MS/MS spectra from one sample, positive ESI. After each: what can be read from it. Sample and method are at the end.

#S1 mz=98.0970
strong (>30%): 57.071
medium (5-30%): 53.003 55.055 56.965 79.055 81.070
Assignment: The ion is C6H12N+. Confidence 0.91. Eluted at 10.1 min.
Annotated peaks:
- 81.070 C6H9+ (loss of NH3)
- 57.071 C4H9+ (loss of C2H3N)
- 55.055 C4H7+ (loss of C2H5N)

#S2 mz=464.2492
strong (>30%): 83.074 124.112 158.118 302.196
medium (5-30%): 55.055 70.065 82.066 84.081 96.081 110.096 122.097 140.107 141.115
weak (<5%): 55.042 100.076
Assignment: Ion C21H38NO10+, likely [M+H]+ of C21H37NO10; structure open. Confidence 0.95. Eluted at 10.1 min.
Annotated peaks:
- 302.196 C15H28NO5+ (loss of C6H10O5)
- 158.118 C8H16NO2+
- 140.107 C8H14NO+
- 124.112 C8H14N+
- 122.097 C8H12N+
- 110.096 C7H12N+
- 100.076 C5H10NO+
- 96.081 C6H10N+
- 84.081 C5H10N+
- 82.066 C5H8N+
- 70.065 C4H8N+
- 55.055 C4H7+

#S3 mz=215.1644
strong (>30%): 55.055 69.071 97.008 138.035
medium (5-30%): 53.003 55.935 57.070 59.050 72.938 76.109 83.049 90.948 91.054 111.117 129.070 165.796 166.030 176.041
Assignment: The ion is C12H23O3+. Confidence 0.98. Eluted at 10.2 min.
Annotated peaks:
- 111.117 C8H15+ (loss of C4H8O3)
- 91.054 C7H7+ (loss of C5H16O3)
- 83.049 C5H7O+ (loss of C7H16O2)
- 69.071 C5H9+ (loss of C7H14O3)
- 59.050 C3H7O+ (loss of C9H16O2)
- 57.070 C4H9+ (loss of C8H14O3)
- 55.055 C4H7+ (loss of C8H16O3)
- 53.003 C3HO+ (loss of C9H22O2)

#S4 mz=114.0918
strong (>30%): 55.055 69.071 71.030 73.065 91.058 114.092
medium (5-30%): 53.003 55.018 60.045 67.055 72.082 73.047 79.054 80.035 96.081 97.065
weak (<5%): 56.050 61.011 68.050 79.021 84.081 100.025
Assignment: The ion is C6H12NO+. Confidence 0.99. Eluted at 10.2 min.
Annotated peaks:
- 114.092 precursor
- 97.065 C6H9O+ (loss of NH3)
- 96.081 C6H10N+ (loss of H2O)
- 84.081 C5H10N+ (loss of CH2O)
- 79.054 C6H7+ (loss of H2O + NH3)
- 73.065 C4H9O+ (loss of C2H3N)
- 72.082 C4H10N+ (loss of C2H2O)
- 69.071 C5H9+ (loss of CH3NO)
- 68.050 C4H6N+ (loss of C2H6O)
- 67.055 C5H7+ (loss of CH5NO)
- 60.045 C2H6NO+ (loss of C4H6)
- 56.050 C3H6N+ (loss of C3H6O)
- 55.055 C4H7+ (loss of C2H5NO)
- 55.018 C3H3O+ (loss of C3H9N)
- 53.003 C3HO+ (loss of C3H11N)

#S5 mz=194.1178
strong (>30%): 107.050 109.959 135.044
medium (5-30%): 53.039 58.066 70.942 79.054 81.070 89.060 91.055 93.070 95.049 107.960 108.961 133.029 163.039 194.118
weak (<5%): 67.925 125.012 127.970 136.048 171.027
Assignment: Ion C11H16NO2+, likely [M+H]+ of C11H15NO2; structure open. Confidence 0.92. Eluted at 10.2 min.
Annotated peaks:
- 194.118 precursor
- 135.044 C8H7O2+ (loss of C3H9N)
- 107.050 C7H7O+ (loss of C4H9NO)
- 95.049 C6H7O+ (loss of C5H9NO)
- 93.070 C7H9+ (loss of C4H7NO2)
- 91.055 C7H7+ (loss of C4H9NO2)
- 81.070 C6H9+ (loss of C5H7NO2)
- 79.054 C6H7+ (loss of C5H9NO2)
- 58.066 C3H8N+ (loss of C8H8O2)
- 53.039 C4H5+ (loss of C7H11NO2)

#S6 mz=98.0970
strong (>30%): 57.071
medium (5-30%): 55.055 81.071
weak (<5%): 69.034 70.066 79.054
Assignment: The ion is C6H12N+. Confidence 0.91. Eluted at 10.2 min.
Annotated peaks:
- 81.071 C6H9+ (loss of NH3)
- 70.066 C4H8N+ (loss of C2H4)
- 57.071 C4H9+ (loss of C2H3N)
- 55.055 C4H7+ (loss of C2H5N)

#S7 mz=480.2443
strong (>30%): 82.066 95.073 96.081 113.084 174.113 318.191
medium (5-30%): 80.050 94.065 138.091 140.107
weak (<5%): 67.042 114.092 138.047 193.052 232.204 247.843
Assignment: Ion C21H38NO11+, likely [M+H]+ of C21H37NO11; structure open. Confidence 0.94. Eluted at 10.3 min.
Annotated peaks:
- 174.113 C8H16NO3+
- 140.107 C8H14NO+
- 138.091 C8H12NO+
- 114.092 C6H12NO+
- 96.081 C6H10N+
- 94.065 C6H8N+
- 82.066 C5H8N+
- 80.050 C5H6N+

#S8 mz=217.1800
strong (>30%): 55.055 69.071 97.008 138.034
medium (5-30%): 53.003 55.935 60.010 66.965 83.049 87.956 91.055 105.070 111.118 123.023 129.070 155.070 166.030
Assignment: Ion C12H25O3+, likely [M+H]+ of C12H24O3; structure open. Confidence 0.94. Eluted at 10.4 min.
Annotated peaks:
- 111.118 C8H15+ (loss of C4H10O3)
- 105.070 C8H9+ (loss of C4H16O3)
- 91.055 C7H7+ (loss of C5H18O3)
- 83.049 C5H7O+ (loss of C7H18O2)
- 69.071 C5H9+ (loss of C7H16O3)
- 55.055 C4H7+ (loss of C8H18O3)
- 53.003 C3HO+ (loss of C9H24O2)
Structure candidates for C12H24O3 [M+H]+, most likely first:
- CC(C)C(=O)OCC(C)(C)C(O)C(C)C: 0.07
- (1-hydroxy-2,2,4-trimethylpentan-3-yl) 2-methylpropanoate, CC(C)C(=O)OC(C(C)C)C(C)(C)CO: 0.04
- not listed: 0.89

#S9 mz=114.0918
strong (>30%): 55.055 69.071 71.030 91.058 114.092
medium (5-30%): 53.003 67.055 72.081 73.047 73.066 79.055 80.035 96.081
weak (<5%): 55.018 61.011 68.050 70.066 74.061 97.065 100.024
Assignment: The ion is C6H12NO+. Confidence 0.99. Eluted at 10.4 min.
Annotated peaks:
- 114.092 precursor
- 97.065 C6H9O+ (loss of NH3)
- 96.081 C6H10N+ (loss of H2O)
- 79.055 C6H7+ (loss of H2O + NH3)
- 74.061 C3H8NO+ (loss of C3H4)
- 73.066 C4H9O+ (loss of C2H3N)
- 72.081 C4H10N+ (loss of C2H2O)
- 70.066 C4H8N+ (loss of C2H4O)
- 69.071 C5H9+ (loss of CH3NO)
- 68.050 C4H6N+ (loss of C2H6O)
- 67.055 C5H7+ (loss of CH5NO)
- 55.055 C4H7+ (loss of C2H5NO)
- 55.018 C3H3O+ (loss of C3H9N)
- 53.003 C3HO+ (loss of C3H11N)

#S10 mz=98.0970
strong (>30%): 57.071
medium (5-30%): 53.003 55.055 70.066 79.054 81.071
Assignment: The ion is C6H12N+. Confidence 0.91. Eluted at 10.4 min.
Annotated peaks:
- 81.071 C6H9+ (loss of NH3)
- 70.066 C4H8N+ (loss of C2H4)
- 57.071 C4H9+ (loss of C2H3N)
- 55.055 C4H7+ (loss of C2H5N)

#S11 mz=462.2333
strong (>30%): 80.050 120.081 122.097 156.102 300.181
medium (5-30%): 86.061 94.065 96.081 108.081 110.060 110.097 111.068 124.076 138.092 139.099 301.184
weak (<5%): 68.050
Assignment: The ion is C21H36NO10+. Confidence 1.00. Eluted at 10.4 min.
Annotated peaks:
- 300.181 C15H26NO5+ (loss of C6H10O5)
- 156.102 C8H14NO2+
- 138.092 C8H12NO+
- 124.076 C7H10NO+
- 122.097 C8H12N+
- 120.081 C8H10N+
- 110.097 C7H12N+
- 110.060 C6H8NO+
- 108.081 C7H10N+
- 96.081 C6H10N+
- 94.065 C6H8N+
- 86.061 C4H8NO+
- 80.050 C5H6N+
- 68.050 C4H6N+

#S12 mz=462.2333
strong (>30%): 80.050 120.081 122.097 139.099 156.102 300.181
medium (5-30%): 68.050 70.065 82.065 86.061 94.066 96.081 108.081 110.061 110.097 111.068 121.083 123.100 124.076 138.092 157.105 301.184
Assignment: Ion C21H36NO10+, likely [M+H]+ of C21H35NO10; structure open. Confidence 0.99. Eluted at 10.5 min.
Annotated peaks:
- 300.181 C15H26NO5+ (loss of C6H10O5)
- 156.102 C8H14NO2+
- 138.092 C8H12NO+
- 124.076 C7H10NO+
- 122.097 C8H12N+
- 120.081 C8H10N+
- 110.097 C7H12N+
- 110.061 C6H8NO+
- 108.081 C7H10N+
- 96.081 C6H10N+
- 94.066 C6H8N+
- 86.061 C4H8NO+
- 82.065 C5H8N+
- 80.050 C5H6N+
- 70.065 C4H8N+
- 68.050 C4H6N+

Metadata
Instrument: Thermo-Fisher Q-Orbitrap MS/MS
Preparation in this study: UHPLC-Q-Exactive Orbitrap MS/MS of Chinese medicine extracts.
Dataset: B metadata-massive datasets upload-2021-11-1
Repository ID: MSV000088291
